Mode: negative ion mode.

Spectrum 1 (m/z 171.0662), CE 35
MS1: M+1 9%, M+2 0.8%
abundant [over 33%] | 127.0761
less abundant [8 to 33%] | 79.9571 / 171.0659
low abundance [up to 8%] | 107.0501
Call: C8H11O4-; most likely C8H12O4 as [M-H]-. No structure assigned. Retention 8.0 min.
Candidates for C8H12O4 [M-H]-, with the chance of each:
  1,4-Cyclohexanedicarboxylic acid, O=C(O)C1CCC(C(=O)O)CC1, p=0.23
  1,2-Cyclohexanedicarboxylic acid, O=C(O)C1CCCCC1C(=O)O, p=0.07
  1,3-Cyclohexanedicarboxylic acid, O=C(O)C1CCCC(C(=O)O)C1, p=0.06
  cyclohexane-1,1-dicarboxylic acid, O=C(O)C1(C(=O)O)CCCCC1, p=0.03
  other, p=0.61

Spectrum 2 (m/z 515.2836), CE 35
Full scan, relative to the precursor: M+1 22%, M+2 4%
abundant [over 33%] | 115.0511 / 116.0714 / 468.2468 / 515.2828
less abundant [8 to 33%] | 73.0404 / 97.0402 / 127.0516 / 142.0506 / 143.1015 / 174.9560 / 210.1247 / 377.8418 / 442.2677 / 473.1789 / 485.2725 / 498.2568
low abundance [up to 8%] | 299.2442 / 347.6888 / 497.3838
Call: Main product ions: 498.2568 C22H36N5O8-, 485.2725 C21H37N6O7-, 210.1247 C10H16N3O2-, 116.0714 C5H10NO2-, 115.0511 C4H7N2O2-, 73.0404 C2H5N2O-. C22H39N6O8-; most likely C22H40N6O8 as [M-H]-. No structure assigned. Likely class: Carboxylic acids and derivatives. Retention 8.0 min.

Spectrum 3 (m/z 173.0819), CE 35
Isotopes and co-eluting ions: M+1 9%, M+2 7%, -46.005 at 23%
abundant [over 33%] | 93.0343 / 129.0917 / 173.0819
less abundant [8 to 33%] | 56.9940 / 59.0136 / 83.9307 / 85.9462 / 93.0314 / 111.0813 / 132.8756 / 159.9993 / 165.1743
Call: Peaks explained: 129.0917 C7H13O2-, 93.0343 C6H5O-, 59.0136 C2H3O2-. The ion is C8H13O4-. Retention 8.2 min.

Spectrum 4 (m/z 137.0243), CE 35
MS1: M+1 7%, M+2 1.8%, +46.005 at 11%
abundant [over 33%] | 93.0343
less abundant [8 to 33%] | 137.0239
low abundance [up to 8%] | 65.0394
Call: Fragments: 93.0343 C6H5O-, 65.0394 C5H5-. The ion is C7H5O3-. Retention 8.4 min.

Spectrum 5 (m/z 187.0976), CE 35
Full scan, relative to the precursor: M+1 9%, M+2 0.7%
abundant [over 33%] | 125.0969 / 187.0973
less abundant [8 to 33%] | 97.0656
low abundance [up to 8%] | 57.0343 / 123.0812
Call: Fragments: 125.0969 C8H13O-, 123.0812 C8H11O-, 97.0656 C6H9O-, 57.0343 C3H5O-. [M-H]-, C9H16O4, C(CCCCC(=O)O)CCC(=O)O, Azelaic acid [level 2] Lipid shorthand: FA 9:1;O2. (Fatty Acyls). Retention 8.4 min.

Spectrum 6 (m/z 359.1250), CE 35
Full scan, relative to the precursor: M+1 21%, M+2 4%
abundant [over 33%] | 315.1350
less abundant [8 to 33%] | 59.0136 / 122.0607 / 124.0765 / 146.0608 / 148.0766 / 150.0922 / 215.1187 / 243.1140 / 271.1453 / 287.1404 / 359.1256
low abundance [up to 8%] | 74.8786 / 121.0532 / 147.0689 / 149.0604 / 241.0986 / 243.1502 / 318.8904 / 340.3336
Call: Fragment formulas: 315.1350 C17H19N2O4-, 271.1453 C16H19N2O2-, 243.1140 C14H15N2O2-, 150.0922 C9H12NO-, 146.0608 C9H8NO-, 124.0765 C7H10NO-. C18H19N2O6-; most likely C18H20N2O6 as [M-H]-. No structure assigned. Likely class: Tetrapyrroles and derivatives. Retention 8.5 min.
Candidates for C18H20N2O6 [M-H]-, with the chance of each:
  CC1=C(CCC(=O)O)C(=Cc2[nH]c(C=O)c(C)c2CCC(=O)O)NC1=O (in silico), p=0.12
  other, p=0.88

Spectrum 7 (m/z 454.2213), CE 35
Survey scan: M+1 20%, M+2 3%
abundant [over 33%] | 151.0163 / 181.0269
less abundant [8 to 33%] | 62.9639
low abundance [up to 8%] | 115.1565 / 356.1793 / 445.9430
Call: C19H37NO9P- fits the precursor and fragments; [M-H]- of C19H38NO9P. Structure not assigned. Retention 8.8 min.

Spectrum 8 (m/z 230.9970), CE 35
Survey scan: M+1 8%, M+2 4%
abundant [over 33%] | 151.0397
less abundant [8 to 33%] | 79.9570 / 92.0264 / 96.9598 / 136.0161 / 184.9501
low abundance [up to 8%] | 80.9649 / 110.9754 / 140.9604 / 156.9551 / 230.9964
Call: Main product ions: 151.0397 C8H7O3-, 96.9598 HO4S-, 80.9649 HO3S-. C8H7O6S-; most likely C8H8O6S as [M-H]-. No structure assigned. Retention 8.9 min.
Candidates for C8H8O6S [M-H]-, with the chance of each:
  methyl-4-hydroxybenzoate O-sulfate, COC(=O)c1ccc(OS(=O)(=O)O)cc1, p=0.27
  Vanillin-4-sulfate, COc1cc(C=O)ccc1OS(=O)(=O)O, p=0.04
  COC(=O)c1cccc(OS(=O)(=O)O)c1 (in silico), p=0.04
  other, p=0.65

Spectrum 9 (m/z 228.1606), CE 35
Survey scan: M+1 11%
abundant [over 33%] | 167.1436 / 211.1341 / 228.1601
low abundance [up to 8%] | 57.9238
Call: Assigned ions: 211.1341 C12H19O3-, 167.1436 C11H19O-. C12H22NO3-; most likely C12H23NO3 as [M-H]-. No structure assigned. Likely class: Fatty Acyls. Retention 9.0 min.
Candidates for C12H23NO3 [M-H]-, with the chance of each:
  12-amino-12-oxododecanoic acid, NC(=O)CCCCCCCCCCC(=O)O (in silico), p=0.12
  other, p=0.88

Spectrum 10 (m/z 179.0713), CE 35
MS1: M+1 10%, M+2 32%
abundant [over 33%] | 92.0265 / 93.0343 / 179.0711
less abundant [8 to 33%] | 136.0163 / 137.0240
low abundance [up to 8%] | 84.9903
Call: The precursor loses C3H6 (propene) to 137.0240. [M-H]-, C10H12O3, CCCOC(=O)c1ccc(O)cc1, Propylparaben [level 2]. Belongs to Benzene and substituted derivatives. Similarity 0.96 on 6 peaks. Retention 9.1 min.

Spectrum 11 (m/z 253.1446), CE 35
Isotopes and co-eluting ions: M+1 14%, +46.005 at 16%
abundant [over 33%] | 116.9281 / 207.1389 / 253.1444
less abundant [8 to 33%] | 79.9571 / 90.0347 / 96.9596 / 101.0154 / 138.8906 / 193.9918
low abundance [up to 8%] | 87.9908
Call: The ion is C14H21O4-. Retention 9.2 min.

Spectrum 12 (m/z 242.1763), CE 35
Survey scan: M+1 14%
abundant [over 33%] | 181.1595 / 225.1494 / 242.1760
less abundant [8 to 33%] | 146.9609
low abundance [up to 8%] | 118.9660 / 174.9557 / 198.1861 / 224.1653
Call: Main product ions: 225.1494 C13H21O3-, 181.1595 C12H21O-. The ion is C13H24NO3-. Likely class: Fatty Acyls. Retention 9.2 min.

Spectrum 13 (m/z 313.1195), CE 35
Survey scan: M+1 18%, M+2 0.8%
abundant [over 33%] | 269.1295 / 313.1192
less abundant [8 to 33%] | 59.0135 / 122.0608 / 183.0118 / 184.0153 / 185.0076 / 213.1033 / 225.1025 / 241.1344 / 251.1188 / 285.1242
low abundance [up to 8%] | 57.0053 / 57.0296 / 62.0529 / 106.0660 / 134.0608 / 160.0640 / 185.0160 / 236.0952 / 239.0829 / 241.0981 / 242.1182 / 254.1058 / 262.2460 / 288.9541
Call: Fragments: 269.1295 C16H17N2O2-, 251.1188 C16H15N2O-. C17H17N2O4-; most likely C17H18N2O4 as [M-H]-. No structure assigned. Retention 9.2 min.
Candidates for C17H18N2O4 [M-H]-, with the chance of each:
  C=CC1=C(C)C(=O)NC1=Cc1[nH]c(C=O)c(CCC(=O)O)c1C, p=0.29
  C=CC1=C(C)C(=Cc2[nH]c(C=O)c(CCC(=O)O)c2C)NC1=O, p=0.15
  other, p=0.56

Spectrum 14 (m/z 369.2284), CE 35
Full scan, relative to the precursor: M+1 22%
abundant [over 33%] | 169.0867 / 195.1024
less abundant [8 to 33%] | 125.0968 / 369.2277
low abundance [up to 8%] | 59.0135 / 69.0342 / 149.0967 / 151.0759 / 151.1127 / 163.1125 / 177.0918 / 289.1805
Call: Level 2: TXB2 | C20H34O6 | [M-H]- | CCCCCC(O)C=CC1OC(O)CC(O)C1CC=CCCCC(=O)O. Belongs to Fatty Acyls. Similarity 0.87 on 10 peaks. Retention 9.3 min.

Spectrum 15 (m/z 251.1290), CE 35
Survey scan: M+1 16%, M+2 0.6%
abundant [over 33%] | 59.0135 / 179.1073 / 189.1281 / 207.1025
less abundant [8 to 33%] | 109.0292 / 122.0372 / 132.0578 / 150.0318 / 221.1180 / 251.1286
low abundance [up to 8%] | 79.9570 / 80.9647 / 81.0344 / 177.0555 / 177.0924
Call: The ion is C14H19O4-. Retention 9.3 min.

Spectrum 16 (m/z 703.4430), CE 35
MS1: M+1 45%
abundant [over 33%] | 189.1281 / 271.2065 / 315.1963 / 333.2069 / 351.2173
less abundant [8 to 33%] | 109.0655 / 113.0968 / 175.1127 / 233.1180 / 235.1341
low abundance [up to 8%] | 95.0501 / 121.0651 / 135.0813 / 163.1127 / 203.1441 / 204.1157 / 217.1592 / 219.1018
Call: Assigned ions: 351.2173 C20H31O5-, 333.2069 C20H29O4-, 315.1963 C20H27O3-, 271.2065 C19H27O-, 233.1180 C14H17O3-, 189.1281 C13H17O-. The ion is C40H63O10-. Likely class: Fatty Acyls. Retention 9.4 min.

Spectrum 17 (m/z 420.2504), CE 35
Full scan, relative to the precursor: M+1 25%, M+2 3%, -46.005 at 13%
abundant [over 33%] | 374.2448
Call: The ion is C22H34N3O5-. Likely class: Benzene and substituted derivatives. Retention 9.5 min.

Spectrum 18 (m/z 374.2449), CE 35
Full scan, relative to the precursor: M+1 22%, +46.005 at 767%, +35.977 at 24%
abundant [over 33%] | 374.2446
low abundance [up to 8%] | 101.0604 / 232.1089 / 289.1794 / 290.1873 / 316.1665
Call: Assigned ions: 316.1665 C17H22N3O3-, 290.1873 C16H24N3O2-, 289.1794 C18H25O3-, 232.1089 C12H14N3O2-, 101.0604 C5H9O2-. The ion is C21H32N3O3-. Likely class: Benzene and substituted derivatives. Retention 9.5 min.

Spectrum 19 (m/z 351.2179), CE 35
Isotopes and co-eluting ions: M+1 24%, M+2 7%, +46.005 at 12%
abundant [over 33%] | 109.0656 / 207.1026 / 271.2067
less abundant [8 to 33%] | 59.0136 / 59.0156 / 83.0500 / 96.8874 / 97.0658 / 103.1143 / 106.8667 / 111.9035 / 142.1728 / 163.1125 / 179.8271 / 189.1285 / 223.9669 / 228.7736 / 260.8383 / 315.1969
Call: Main product ions: 271.2067 C19H27O-, 207.1026 C12H15O3-, 109.0656 C7H9O-. The ion is C20H31O5-. Retention 9.5 min.
Candidates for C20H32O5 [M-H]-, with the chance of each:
  13,14-dihydro-15-keto Prostaglandin D2, CCCCCC(=O)CCC1C(=O)CC(O)C1CC=CCCCC(=O)O, p=0.08
  Prostaglandin H2, CCCCCC(O)C=CC1C2CC(OO2)C1CC=CCCCC(=O)O, p=0.06
  CCCCCC(O)C=C=C1C(O)CC(O)C1CC=CCCCC(=O)O, p=0.04
  other, p=0.82

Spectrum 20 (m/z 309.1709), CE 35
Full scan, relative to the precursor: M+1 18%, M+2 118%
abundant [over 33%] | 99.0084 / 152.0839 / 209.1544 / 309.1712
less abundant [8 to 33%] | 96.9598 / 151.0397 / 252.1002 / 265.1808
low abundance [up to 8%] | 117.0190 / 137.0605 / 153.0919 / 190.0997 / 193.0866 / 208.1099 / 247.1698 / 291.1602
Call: Assigned ions: 209.1544 C13H21O2-, 99.0084 C4H3O3-. The ion is C17H25O5-. Retention 9.6 min.

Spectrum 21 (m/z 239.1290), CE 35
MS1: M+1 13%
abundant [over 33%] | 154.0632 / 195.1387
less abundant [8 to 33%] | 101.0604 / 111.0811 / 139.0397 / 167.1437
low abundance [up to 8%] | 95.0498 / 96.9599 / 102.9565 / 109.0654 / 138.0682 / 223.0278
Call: Assigned ions: 195.1387 C12H19O2-, 167.1437 C11H19O-, 139.0397 C7H7O3-, 101.0604 C5H9O2-. C13H19O4-; most likely C13H20O4 as [M-H]-. No structure assigned. Retention 9.6 min.
Candidates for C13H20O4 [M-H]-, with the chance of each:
  CC(C)CC(=O)C1=C(O)C(CC(C)C)OC1=O, p=0.07
  CC(C)(C)C(=O)C1(O)OC(=O)C=C1C(C)(C)C (in silico), p=0.07
  other, p=0.86

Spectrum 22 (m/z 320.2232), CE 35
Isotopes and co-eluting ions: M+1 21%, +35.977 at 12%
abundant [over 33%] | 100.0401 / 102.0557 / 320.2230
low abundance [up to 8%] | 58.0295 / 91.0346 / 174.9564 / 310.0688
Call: Fragments: 102.0557 C4H8NO2-, 100.0401 C4H6NO2-. C19H30NO3-; most likely C19H31NO3 as [M-H]-. No structure assigned. Likely class: Benzene and substituted derivatives. Retention 9.7 min.
Candidates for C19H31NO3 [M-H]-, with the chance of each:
  CC(C)(C)c1cc(CCC(=O)NCCO)cc(C(C)(C)C)c1O, p=0.49
  other, p=0.51

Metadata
Source: Homo sapiens
Acquired on: Thermo Fusion Tribrid Orbitrap
Sample metadata: material: colon biopsy; treatment: before FMT-AID; clinical group: ulcerative colitis; chromatography: Reversed phase; ACQUITY UPLC CSH C18 (100 x 1 mm, 1.7 um); sample source: Biopsy; factor: Pre-FMT
Study: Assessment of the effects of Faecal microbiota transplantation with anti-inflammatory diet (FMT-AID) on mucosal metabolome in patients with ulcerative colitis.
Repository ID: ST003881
